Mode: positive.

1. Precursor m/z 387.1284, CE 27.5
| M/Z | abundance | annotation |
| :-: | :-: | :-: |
| 78.0471 | 1 |  |
| 79.0549 | 1 |  |
| 85.0290 | 2 |  |
| 91.0547 | 1 |  |
| 95.0131 | 2 |  |
| 97.0287 | 1 |  |
| 105.0700 | 1 |  |
| 106.0418 | 1 |  |
| 107.0493 | 1 |  |
| 121.0650 | 1 |  |
| 123.0442 | 4 | C7H7O2+ |
| 124.0521 | 2 |  |
| 147.0441 | 1 |  |
| 149.0598 | 1 |  |
| 152.0465 | 1 |  |
| 153.0183 | 2 |  |
| 167.0702 | 100 | C9H11O3+ |
| 168.0737 | 2 |  |
| 181.0857 | 1 |  |
| 193.0858 | 4 |  |
| 211.0963 | 3 |  |
| 226.9868 | 1 |  |
Interpretation: The ion is C17H23O10+.

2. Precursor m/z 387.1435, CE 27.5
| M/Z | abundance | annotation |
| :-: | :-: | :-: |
| 94.0417 | 2 |  |
| 97.0652 | 8 | C6H9O+ |
| 103.0544 | 2 |  |
| 115.0544 | 2 |  |
| 122.0364 | 8 |  |
| 123.0443 | 9 | C7H7O2+ |
| 131.0493 | 2 |  |
| 137.0596 | 100 | C8H9O2+ |
| 139.0389 | 17 | C7H7O3+ |
| 143.0490 | 3 |  |
| 145.0652 | 2 |  |
| 151.0389 | 8 | C8H7O3+ |
| 163.0753 | 2 |  |
| 167.0703 | 10 | C9H11O3+ |
| 173.0601 | 3 |  |
| 181.0495 | 18 | C9H9O4+ |
| 191.0701 | 7 | C11H11O3+ |
| 205.0863 | 2 |  |
| 219.1013 | 5 | C13H15O3+ |
| 235.0957 | 2 |  |
| 357.1331 | 14 | C20H21O6+ loss of CH2O |
| 387.1435 | 28 | precursor |
Interpretation: The ion is C21H23O7+.

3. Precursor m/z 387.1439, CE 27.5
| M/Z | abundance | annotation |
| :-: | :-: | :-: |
| 94.0419 | 3 |  |
| 97.0653 | 6 | C6H9O+ |
| 103.0546 | 3 |  |
| 115.0546 | 2 |  |
| 117.0702 | 2 |  |
| 122.0365 | 8 |  |
| 123.0444 | 3 |  |
| 131.0490 | 3 |  |
| 137.0597 | 100 | C8H9O2+ |
| 139.0390 | 12 | C7H7O3+ |
| 143.0492 | 4 |  |
| 145.0647 | 3 |  |
| 151.0390 | 7 | C8H7O3+ |
| 167.0704 | 10 | C9H11O3+ |
| 173.0600 | 3 |  |
| 181.0496 | 19 | C9H9O4+ |
| 191.0703 | 8 | C11H11O3+ |
| 205.0860 | 2 |  |
| 219.1014 | 5 | C13H15O3+ |
| 235.0961 | 2 |  |
| 357.1332 | 13 | C20H21O6+ loss of CH2O |
| 387.1439 | 26 | precursor |
Interpretation: The ion is C21H23O7+.

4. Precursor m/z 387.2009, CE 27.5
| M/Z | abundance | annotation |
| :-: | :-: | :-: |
| 79.0548 | 15 | C6H7+ |
| 81.0706 | 11 | C6H9+ |
| 85.0291 | 26 | C4H5O2+ |
| 93.0704 | 15 | C7H9+ |
| 97.0288 | 16 | C5H5O2+ |
| 97.0652 | 16 | C6H9O+ |
| 105.0705 | 21 | C8H9+ |
| 107.0859 | 20 | C8H11+ |
| 119.0857 | 12 | C9H11+ |
| 123.0806 | 15 | C8H11O+ |
| 137.0596 | 100 | C8H9O2+ |
| 151.0387 | 12 | C8H7O3+ |
| 151.0754 | 30 | C9H11O2+ |
| 151.1117 | 25 | C10H15O+ |
| 163.0392 | 16 | C9H7O3+ |
| 163.1114 | 35 | C11H15O+ |
| 167.0707 | 16 | C9H11O3+ |
| 181.0499 | 20 | C9H9O4+ |
| 181.1230 | 14 | C11H17O2+ |
| 207.1378 | 90 | C13H19O2+ |
| 225.1479 | 35 | C13H21O3+ |
| 260.1007 | 13 |  |
Interpretation: The ion is C19H31O8+.

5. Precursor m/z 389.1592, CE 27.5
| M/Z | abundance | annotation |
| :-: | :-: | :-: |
| 55.0187 | 14 | C3H3O+ |
| 123.0442 | 100 | C7H7O2+ |
| 137.0594 | 11 | C8H9O2+ |
| 139.0389 | 27 | C7H7O3+ |
| 147.0440 | 33 | C9H7O2+ |
| 151.0389 | 41 | C8H7O3+ |
| 161.0598 | 11 | C10H9O2+ |
| 163.0390 | 8 | C9H7O3+ |
| 165.0546 | 23 | C9H9O3+ |
| 167.0703 | 9 | C9H11O3+ |
| 173.0598 | 14 | C11H9O2+ |
| 177.0546 | 31 | C10H9O3+ |
| 181.0495 | 32 | C9H9O4+ |
| 193.0860 | 50 | C11H13O3+ |
| 207.0651 | 13 | C11H11O4+ |
| 209.0807 | 18 | C11H13O4+ |
| 219.1015 | 20 | C13H15O3+ |
| 303.0865 | 9 | C16H15O6+ loss of C5H10O |
| 329.1021 | 16 | C18H17O6+ loss of C3H8O |
| 345.1329 | 28 | C19H21O6+ loss of C2H4O |
| 371.1484 | 16 | C21H23O6+ loss of H2O |
| 389.1594 | 28 | precursor |
Interpretation: Ion C21H25O7+, likely [M+H]+ of C21H24O7; structure open.

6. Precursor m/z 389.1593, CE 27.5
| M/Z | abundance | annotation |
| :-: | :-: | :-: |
| 55.0186 | 8 | C3H3O+ |
| 119.0495 | 9 | C8H7O+ |
| 123.0442 | 100 | C7H7O2+ |
| 137.0598 | 8 | C8H9O2+ |
| 139.0390 | 34 | C7H7O3+ |
| 147.0441 | 37 | C9H7O2+ |
| 151.0389 | 43 | C8H7O3+ |
| 161.0596 | 12 | C10H9O2+ |
| 163.0391 | 8 | C9H7O3+ |
| 165.0547 | 22 | C9H9O3+ |
| 173.0598 | 17 | C11H9O2+ |
| 177.0548 | 21 | C10H9O3+ |
| 181.0497 | 13 | C9H9O4+ |
| 193.0861 | 57 | C11H13O3+ |
| 207.0651 | 13 | C11H11O4+ |
| 219.1017 | 19 | C13H15O3+ |
| 237.1116 | 8 | C13H17O4+ |
| 303.0872 | 7 | C16H15O6+ loss of C5H10O |
| 329.1014 | 17 | C18H17O6+ loss of C3H8O |
| 345.1334 | 27 | C19H21O6+ loss of C2H4O |
| 371.1495 | 15 | C21H23O6+ loss of H2O |
| 389.1609 | 18 | precursor |
Interpretation: Ion C21H25O7+, likely [M+H]+ of C21H24O7; structure open.

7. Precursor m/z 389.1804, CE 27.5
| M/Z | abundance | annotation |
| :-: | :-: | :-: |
| 59.0613 | 23 |  |
| 67.0551 | 22 | C5H7+ |
| 71.0498 | 21 | C4H7O+ |
| 79.0548 | 23 | C6H7+ |
| 85.0654 | 100 | C5H9O+ |
| 91.0547 | 28 | C7H7+ |
| 98.9756 | 23 |  |
| 105.0703 | 22 | C8H9+ |
| 107.0859 | 25 | C8H11+ |
| 116.9862 | 26 |  |
| 123.0442 | 27 | C7H7O2+ |
| 131.0856 | 72 | C10H11+ |
| 134.9971 | 26 |  |
| 139.0390 | 31 | C7H7O3+ |
| 145.1012 | 29 | C11H13+ |
| 149.0962 | 59 | C10H13O+ |
| 163.1117 | 22 | C11H15O+ |
| 167.1067 | 27 | C10H15O2+ |
| 191.1066 | 58 | C12H15O2+ |
| 209.1172 | 83 | C12H17O3+ |
| 227.1280 | 78 | C12H19O4+ |
| 255.0179 | 26 |  |
Interpretation: Ion C18H29O9+, likely [M+H]+ of C18H28O9; structure open. Likely class: Fatty Acyls.
Ranked candidates for C18H28O9 [M+H]+: 12:4+3O fatty acyl hexoside, O=C(O)CC1CCC(=O)C1CC=CCCOC1OC(CO)C(O)C(O)C1O, p=8% | CC=CC(CC1C(=O)CCC1CC(=O)O)OC1OC(CO)C(O)C(O)C1O, p=5% | O=C(O)CC1CCC(=O)C1CC=CCCOC1(O)C(CO)OCC(O)C1O, p=3% | none of these, p=84%

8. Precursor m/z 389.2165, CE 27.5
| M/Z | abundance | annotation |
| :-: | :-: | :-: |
| 81.0706 | 34 | C6H9+ |
| 85.0293 | 21 | C4H5O2+ |
| 93.0706 | 29 | C7H9+ |
| 95.0861 | 23 | C7H11+ |
| 105.0708 | 24 | C8H9+ |
| 107.0861 | 54 | C8H11+ |
| 119.0856 | 16 | C9H11+ |
| 121.0655 | 18 | C8H9O+ |
| 121.1016 | 40 | C9H13+ |
| 123.0807 | 27 | C8H11O+ |
| 131.0853 | 13 | C10H11+ |
| 133.1013 | 30 | C10H13+ |
| 149.0963 | 86 | C10H13O+ |
| 151.1118 | 29 | C10H15O+ |
| 163.1479 | 19 | C12H19+ |
| 173.1327 | 31 | C13H17+ |
| 191.1429 | 100 | C13H19O+ |
| 196.0318 | 14 |  |
| 209.1540 | 90 | C13H21O2+ |
| 231.1357 | 14 |  |
| 252.1140 | 13 |  |
Interpretation: Ion C19H33O8+, likely [M+H]+ of C19H32O8; structure open. Likely class: Fatty Acyls.

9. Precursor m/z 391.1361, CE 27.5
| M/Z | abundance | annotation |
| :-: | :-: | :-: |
| 57.0707 | 1 |  |
| 58.0660 | 2 |  |
| 67.0549 | 1 |  |
| 69.0341 | 2 | C4H5O+ |
| 71.0862 | 1 |  |
| 81.0703 | 1 |  |
| 85.0292 | 3 | C4H5O2+ |
| 91.0548 | 1 |  |
| 97.0288 | 2 | C5H5O2+ |
| 107.0859 | 1 |  |
| 119.0489 | 1 |  |
| 123.0438 | 1 |  |
| 127.0391 | 1 |  |
| 139.0393 | 1 |  |
| 147.0442 | 2 | C9H7O2+ |
| 149.0234 | 8 | C8H5O3+ |
| 167.0337 | 1 |  |
| 185.0424 | 1 |  |
| 269.0996 | 38 | C11H18NaO6+ |
| 270.1053 | 1 |  |
| 345.0454 | 1 |  |
| 391.1362 | 100 | precursor |
Interpretation: Ion C18H24NaO8+, likely [M+Na]+ of C18H24O8; structure open.

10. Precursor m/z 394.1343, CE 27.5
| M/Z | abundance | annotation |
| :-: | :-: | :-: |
| 56.9526 | 3 |  |
| 56.9655 | 6 |  |
| 58.0660 | 3 |  |
| 69.0341 | 3 |  |
| 70.9805 | 4 |  |
| 80.0636 | 3 |  |
| 81.0339 | 9 | C5H5O+ |
| 85.0288 | 8 | C4H5O2+ |
| 97.0288 | 9 | C5H5O2+ |
| 98.9758 | 3 |  |
| 105.8606 | 3 |  |
| 107.0487 | 4 | C7H7O+ |
| 109.0285 | 8 | C6H5O2+ |
| 116.9856 | 4 |  |
| 123.0441 | 4 |  |
| 127.0390 | 8 | C6H7O3+ |
| 141.1597 | 3 |  |
| 153.0183 | 100 | C7H5O4+ |
| 171.0284 | 13 | C7H7O5+ |
| 273.7666 | 3 |  |
| 297.0604 | 12 | C13H13O8+ loss of C2H11NO3 |
| 315.0707 | 17 | C13H15O9+ loss of C2H9NO2 |
Interpretation: The ion is C15H24NO11+. Likely class: Benzene and substituted derivatives.

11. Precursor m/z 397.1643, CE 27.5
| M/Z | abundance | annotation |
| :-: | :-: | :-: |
| 91.0548 | 14 | C7H7+ |
| 119.0494 | 7 | C8H7O+ |
| 129.0701 | 9 | C10H9+ |
| 137.0597 | 91 | C8H9O2+ |
| 151.0752 | 11 | C9H11O2+ |
| 159.0805 | 7 | C11H11O+ |
| 161.0597 | 15 | C10H9O2+ |
| 182.0731 | 7 |  |
| 185.0959 | 11 | C13H13O+ |
| 197.0959 | 10 | C14H13O+ |
| 198.0674 | 17 | C13H10O2+• |
| 199.0752 | 10 | C13H11O2+ |
| 213.0909 | 27 | C14H13O2+ |
| 225.0909 | 14 | C15H13O2+ |
| 243.1017 | 19 | C15H15O3+ |
| 273.1124 | 69 | C16H17O4+ |
| 291.1004 | 7 |  |
| 307.0959 | 10 | C19H15O4+ loss of C4H10O2 |
| 351.1223 | 11 | C21H19O5+ loss of C2H6O |
| 354.1459 | 20 | C21H22O5+• |
| 379.1538 | 14 | C23H23O5+ loss of H2O |
| 397.1642 | 100 | precursor |
Interpretation: The ion is C23H25O6+.

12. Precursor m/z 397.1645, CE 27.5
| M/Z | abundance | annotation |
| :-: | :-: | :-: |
| 91.0548 | 11 | C7H7+ |
| 122.0364 | 8 |  |
| 137.0597 | 94 | C8H9O2+ |
| 151.0753 | 13 | C9H11O2+ |
| 159.0802 | 8 | C11H11O+ |
| 161.0597 | 14 | C10H9O2+ |
| 185.0960 | 10 | C13H13O+ |
| 197.0961 | 9 | C14H13O+ |
| 198.0674 | 19 | C13H10O2+• |
| 199.0752 | 10 | C13H11O2+ |
| 213.0906 | 22 | C14H13O2+ |
| 225.0908 | 11 | C15H13O2+ |
| 243.1012 | 19 | C15H15O3+ |
| 273.1124 | 62 | C16H17O4+ |
| 291.1010 | 8 | C19H15O3+ |
| 307.0963 | 13 | C19H15O4+ loss of C4H10O2 |
| 321.1111 | 9 |  |
| 335.1273 | 8 | C21H19O4+ loss of C2H6O2 |
| 351.1225 | 17 | C21H19O5+ loss of C2H6O |
| 354.1463 | 24 | C21H22O5+• |
| 379.1541 | 17 | C23H23O5+ loss of H2O |
| 397.1645 | 100 | precursor |
Interpretation: The ion is C23H25O6+.

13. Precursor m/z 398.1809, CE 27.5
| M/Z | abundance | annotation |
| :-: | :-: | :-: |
| 56.9657 | 1 |  |
| 69.0342 | 1 |  |
| 70.0657 | 2 |  |
| 72.0815 | 38 | C4H10N+ |
| 90.0919 | 1 |  |
| 91.0548 | 5 | C7H7+ |
| 116.9858 | 1 |  |
| 119.0494 | 15 | C8H7O+ |
| 147.0440 | 100 | C9H7O2+ |
| 148.0475 | 2 |  |
| 165.0544 | 1 |  |
| 191.0704 | 9 | C11H11O3+ |
| 236.1274 | 2 |  |
| 237.0286 | 1 |  |
| 309.0974 | 1 |  |
| 339.0390 | 1 |  |
| 398.1805 | 13 | precursor |
Interpretation: Ion C19H28NO8+, likely [M+H]+ of C19H27NO8; structure open.

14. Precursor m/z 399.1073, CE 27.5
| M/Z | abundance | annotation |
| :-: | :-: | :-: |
| 68.9977 | 5 | C3HO2+ |
| 153.0182 | 100 | C7H5O4+ |
| 161.0597 | 6 | C10H9O2+ |
| 165.0179 | 5 | C8H5O4+ |
| 173.0602 | 5 | C11H9O2+ |
| 199.0756 | 5 | C13H11O2+ |
| 227.0700 | 5 | C14H11O3+ |
| 229.0860 | 5 | C14H13O3+ |
| 255.0659 | 13 | C15H11O4+ |
| 273.0399 | 5 | C14H9O6+ |
| 273.0756 | 20 | C15H13O5+ |
| 303.0489 | 11 |  |
| 311.0548 | 6 | C17H11O6+ loss of C4H8O2 |
| 313.0360 | 7 |  |
| 325.0700 | 5 | C18H13O6+ loss of C3H6O2 |
| 327.0510 | 7 |  |
| 335.0915 | 6 | C20H15O5+ loss of CH2O2 + H2O |
| 353.1014 | 5 | C20H17O6+ loss of CH2O2 |
| 355.0812 | 35 | C19H15O7+ loss of C2H4O |
| 363.0876 | 6 |  |
| 381.0966 | 49 | C21H17O7+ loss of H2O |
| 399.1069 | 54 | precursor |
Interpretation: The ion is C21H19O8+.

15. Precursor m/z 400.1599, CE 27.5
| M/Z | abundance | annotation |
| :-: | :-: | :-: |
| 56.9655 | 1 |  |
| 69.9684 | 1 |  |
| 69.9724 | 1 |  |
| 85.0287 | 2 |  |
| 89.0392 | 2 |  |
| 97.0288 | 1 |  |
| 116.9862 | 1 |  |
| 117.0338 | 11 | C8H5O+ |
| 120.0813 | 1 |  |
| 135.0437 | 1 |  |
| 145.0284 | 44 | C9H5O2+ |
| 147.0440 | 1 |  |
| 149.0598 | 4 | C9H9O2+ |
| 177.0546 | 100 | C10H9O3+ |
| 178.0580 | 2 |  |
| 181.0495 | 1 |  |
| 186.0548 | 1 |  |
| 238.1073 | 23 | C12H16NO4+ |
| 238.1446 | 2 |  |
| 400.1589 | 2 | precursor |
Interpretation: Ion C18H26NO9+, likely [M+H]+ of C18H25NO9; structure open.
Ranked candidates for C18H25NO9 [M+H]+: COc1cc(C=CC(=O)NCCO)ccc1OC1OC(CO)C(O)C(O)C1O (in silico), p=13% | COc1cc(C=CC(=O)NCCOC2OC(CO)C(O)C(O)C2O)ccc1O (in silico), p=4% | none of these, p=83%

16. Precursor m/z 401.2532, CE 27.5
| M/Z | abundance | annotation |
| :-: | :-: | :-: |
| 67.0550 | 39 | C5H7+ |
| 81.0343 | 40 | C5H5O+ |
| 81.0705 | 46 | C6H9+ |
| 93.0704 | 48 | C7H9+ |
| 95.0497 | 36 | C6H7O+ |
| 95.0862 | 47 | C7H11+ |
| 105.0703 | 43 | C8H9+ |
| 107.0858 | 52 | C8H11+ |
| 119.0858 | 37 | C9H11+ |
| 123.0442 | 68 | C7H7O2+ |
| 131.0856 | 33 | C10H11+ |
| 133.1012 | 34 | C10H13+ |
| 145.1012 | 35 | C11H13+ |
| 147.1169 | 40 | C11H15+ |
| 149.1324 | 32 | C11H17+ |
| 203.1795 | 29 | C15H23+ |
| 219.1745 | 35 | C15H23O+ |
| 221.1897 | 40 | C15H25O+ |
| 299.2006 | 100 | C20H27O2+ |
| 311.2010 | 33 | C21H27O2+ loss of H10O5 |
| 329.2108 | 47 | C21H29O3+ loss of H8O4 |
| 383.2428 | 36 | C21H35O6+ loss of H2O |
Interpretation: Ion C21H37O7+, likely [M+H]+ of C21H36O7; structure open.

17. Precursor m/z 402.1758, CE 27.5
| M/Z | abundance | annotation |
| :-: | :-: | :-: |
| 57.0706 | 1 |  |
| 70.0138 | 2 |  |
| 121.0288 | 2 |  |
| 147.0440 | 2 |  |
| 149.0233 | 100 | C8H5O3+ |
| 150.0266 | 2 |  |
| 167.0341 | 1 |  |
| 205.0858 | 3 |  |
| 223.0962 | 8 | C12H15O4+ |
Interpretation: Ion C18H28NO9+, likely [M+NH4]+ of C18H24O9; structure open. Likely class: Organooxygen compounds.
Ranked candidates for C18H24O9 [M+NH4]+: CCCCOC(=O)c1ccccc1C(=O)OC1OC(CO)C(O)C(O)C1O (in silico), p=20% | CCCCC1(O)OC(=O)c2cccc(OC3OC(CO)C(O)C(O)C3O)c21, p=5% | none of these, p=75%

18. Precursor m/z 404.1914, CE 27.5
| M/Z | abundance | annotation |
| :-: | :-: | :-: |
| 71.0500 | 19 | C4H7O+ |
| 79.0550 | 17 | C6H7+ |
| 81.0706 | 41 | C6H9+ |
| 91.0547 | 29 | C7H7+ |
| 93.0704 | 37 | C7H9+ |
| 97.0288 | 17 | C5H5O2+ |
| 99.0445 | 40 | C5H7O2+ |
| 105.0703 | 65 | C8H9+ |
| 107.0860 | 18 | C8H11+ |
| 111.0809 | 22 | C7H11O+ |
| 119.0859 | 16 | C9H11+ |
| 133.1013 | 98 | C10H13+ |
| 137.0598 | 17 | C8H9O2+ |
| 143.0859 | 16 | C11H11+ |
| 147.0441 | 21 | C9H7O2+ |
| 161.0962 | 100 | C11H13O+ |
| 163.1124 | 20 | C11H15O+ |
| 179.1066 | 45 | C11H15O2+ |
| 189.0910 | 39 | C12H13O2+ |
| 207.1015 | 26 | C12H15O3+ |
| 211.1698 | 24 | C13H23O2+ |
| 225.1122 | 96 | C12H17O4+ |
Interpretation: The ion is C18H30NO9+.

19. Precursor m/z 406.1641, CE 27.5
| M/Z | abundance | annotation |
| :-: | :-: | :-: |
| 58.9958 | 10 | C2H3S+ |
| 76.0222 | 20 | C2H6NS+ |
| 81.0705 | 19 | C6H9+ |
| 84.0450 | 23 | C4H6NO+ |
| 86.9905 | 6 | C3H3OS+ |
| 87.0268 | 7 | C4H7S+ |
| 98.0968 | 14 | C6H12N+ |
| 99.0808 | 6 | C6H11O+ |
| 102.0554 | 7 | C4H8NO2+ |
| 113.0421 | 6 | C6H9S+ |
| 116.0167 | 22 | C4H6NOS+ |
| 130.0499 | 10 | C5H8NO3+ |
| 144.0114 | 9 | C5H6NO2S+ |
| 156.0843 | 23 | C8H14NS+ |
| 156.1020 | 13 | C8H14NO2+ |
| 157.0683 | 10 | C8H13OS+ |
| 162.0219 | 25 | C5H8NO3S+ |
| 174.0948 | 12 | C8H16NOS+ |
| 179.0483 | 9 |  |
| 216.0694 | 8 | C9H14NO3S+ |
| 259.1110 | 100 | C11H19N2O3S+ |
| 331.1316 | 7 | C14H23N2O5S+ loss of C2H5NO2 |
Interpretation: Ion C16H28N3O7S+, likely [M+H]+ of C16H27N3O7S; structure open. Likely class: Carboxylic acids and derivatives.
Ranked candidates for C16H27N3O7S [M+H]+: CCCC(CC=O)SCC(NC(=O)CCC(N)C(=O)O)C(=O)NCC(=O)O, p=30% | none of these, p=70%

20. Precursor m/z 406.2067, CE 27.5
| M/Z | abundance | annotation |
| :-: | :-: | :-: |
| 67.0550 | 13 | C5H7+ |
| 76.0224 | 16 |  |
| 79.0550 | 11 | C6H7+ |
| 81.0704 | 17 | C6H9+ |
| 84.0450 | 21 |  |
| 85.0290 | 17 | C4H5O2+ |
| 85.0654 | 70 | C5H9O+ |
| 107.0861 | 15 | C8H11+ |
| 111.0443 | 11 | C6H7O2+ |
| 116.0166 | 19 |  |
| 119.0859 | 13 | C9H11+ |
| 121.1015 | 14 | C9H13+ |
| 131.0857 | 46 | C10H11+ |
| 145.1011 | 20 | C11H13+ |
| 149.0960 | 44 | C10H13O+ |
| 162.0222 | 18 |  |
| 163.1115 | 18 | C11H15O+ |
| 167.1069 | 26 | C10H15O2+ |
| 191.1067 | 50 | C12H15O2+ |
| 209.1173 | 70 | C12H17O3+ |
| 227.1277 | 100 | C12H19O4+ |
| 259.1112 | 70 |  |
Interpretation: The ion is C18H32NO9+. Likely class: Fatty Acyls.

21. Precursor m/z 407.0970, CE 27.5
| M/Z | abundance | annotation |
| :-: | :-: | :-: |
| 65.0393 | 1 |  |
| 67.0550 | 1 |  |
| 95.0497 | 1 |  |
| 108.0208 | 2 |  |
| 141.0546 | 4 |  |
| 151.0389 | 100 | C8H7O3+ |
| 152.0422 | 2 |  |
| 245.0806 | 3 |  |
| 317.1018 | 4 |  |
Interpretation: Ion formula probably C19H19O10+.

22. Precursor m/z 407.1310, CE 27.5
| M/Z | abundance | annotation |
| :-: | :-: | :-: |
| 56.9368 | 1 |  |
| 71.0498 | 1 |  |
| 81.0701 | 2 |  |
| 85.0290 | 2 |  |
| 93.0702 | 2 |  |
| 95.0861 | 2 |  |
| 151.0385 | 2 |  |
| 171.0054 | 4 |  |
| 185.0422 | 4 | C6H10NaO5+ |
| 245.0784 | 100 | C12H14NaO4+ |
| 300.9501 | 2 |  |
| 315.0854 | 10 | C17H15O6+ loss of CH9NaO3 |
| 389.0548 | 7 |  |
| 390.8007 | 2 |  |
| 407.1302 | 34 | precursor |
Interpretation: Ion C18H24NaO9+, likely [M+Na]+ of C18H24O9; structure open.
Ranked candidates for C18H24O9 [M+Na]+: CCCCOC(=O)c1ccccc1C(=O)OC1OC(CO)C(O)C(O)C1O (in silico), p=17% | CCCCC1(O)OC(=O)c2cccc(OC3OC(CO)C(O)C(O)C3O)c21, p=6% | none of these, p=77%

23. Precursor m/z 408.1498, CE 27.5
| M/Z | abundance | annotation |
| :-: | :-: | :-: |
| 69.0341 | 2 |  |
| 79.0184 | 4 | C5H3O+ |
| 81.0341 | 3 |  |
| 85.0289 | 3 |  |
| 97.0289 | 3 |  |
| 109.0287 | 2 |  |
| 125.0233 | 4 |  |
| 127.0391 | 2 |  |
| 143.0340 | 7 | C6H7O4+ |
| 147.0439 | 1 |  |
| 149.0591 | 1 |  |
| 153.0182 | 100 | C7H5O4+ |
| 167.0699 | 2 |  |
| 171.0289 | 4 | C7H7O5+ |
| 247.0598 | 6 | C13H11O5+ |
| 287.0550 | 1 |  |
| 297.0605 | 3 |  |
| 315.0707 | 5 | C13H15O9+ loss of C3H11NO2 |
| 319.0807 | 4 |  |
Interpretation: Ion C16H26NO11+, likely [M+NH4]+ of C16H22O11; structure open. Likely class: Benzene and substituted derivatives.
Ranked candidates for C16H22O11 [M+NH4]+: CC(O)COC1OC(COC(=O)c2cc(O)c(O)c(O)c2)C(O)C(O)C1O, p=49% | CC(CO)OC1OC(COC(=O)c2cc(O)c(O)c(O)c2)C(O)C(O)C1O (in silico), p=7% | none of these, p=44%

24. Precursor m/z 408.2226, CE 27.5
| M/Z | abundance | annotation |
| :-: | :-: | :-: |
| 67.0549 | 14 | C5H7+ |
| 69.0342 | 8 | C4H5O+ |
| 69.0707 | 10 | C5H9+ |
| 79.0548 | 8 | C6H7+ |
| 81.0705 | 44 | C6H9+ |
| 83.0862 | 7 | C6H11+ |
| 85.0290 | 15 | C4H5O2+ |
| 91.0548 | 15 | C7H7+ |
| 93.0705 | 9 | C7H9+ |
| 95.0859 | 7 | C7H11+ |
| 97.0290 | 8 | C5H5O2+ |
| 105.0702 | 20 | C8H9+ |
| 119.0857 | 16 | C9H11+ |
| 121.0287 | 36 | C7H5O2+ |
| 121.1012 | 16 | C9H13+ |
| 123.1171 | 22 | C9H15+ |
| 147.1168 | 55 | C11H15+ |
| 153.0180 | 14 | C7H5O4+ |
| 165.1276 | 41 | C11H17O+ |
| 183.1380 | 17 | C11H19O2+ |
| 193.1229 | 7 | C12H17O2+ |
| 229.1436 | 100 | C12H21O4+ |
Interpretation: Ion C18H34NO9+, likely [M+NH4]+ of C18H30O9; structure open.

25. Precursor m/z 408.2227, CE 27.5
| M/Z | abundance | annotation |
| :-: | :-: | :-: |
| 69.0705 | 4 | C5H9+ |
| 70.9106 | 5 |  |
| 79.0548 | 4 |  |
| 81.0704 | 4 | C6H9+ |
| 85.0291 | 10 | C4H5O2+ |
| 91.0547 | 10 | C7H7+ |
| 93.0703 | 9 | C7H9+ |
| 105.0702 | 9 | C8H9+ |
| 109.0650 | 8 | C7H9O+ |
| 123.0442 | 4 |  |
| 131.0853 | 5 | C10H11+ |
| 133.1013 | 49 | C10H13+ |
| 137.0595 | 5 | C8H9O2+ |
| 147.1166 | 13 | C11H15+ |
| 151.1119 | 34 | C10H15O+ |
| 153.0182 | 26 | C7H5O4+ |
| 155.0700 | 11 | C8H11O3+ |
| 175.1114 | 7 | C12H15O+ |
| 193.1225 | 24 | C12H17O2+ |
| 211.1328 | 100 | C12H19O3+ |
| 229.1431 | 20 | C12H21O4+ |
| 319.0820 | 5 |  |
Interpretation: Ion C18H34NO9+, likely [M+NH4]+ of C18H30O9; structure open.
Ranked candidates for C18H30O9 [M+NH4]+: 11-hydroxy-9,10-dihydrojasmonic acid 11-glucoside, CC(CCCC1C(=O)CCC1CC(=O)O)OC1OC(CO)C(O)C(O)C1O, p=15% | none of these, p=85%

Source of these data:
Species named by the depositors: Cheniella glauca
Instrument: Q Exactive
Project: Reference metabolome of Cheniella glauca, several tissues, redundant spectra removed
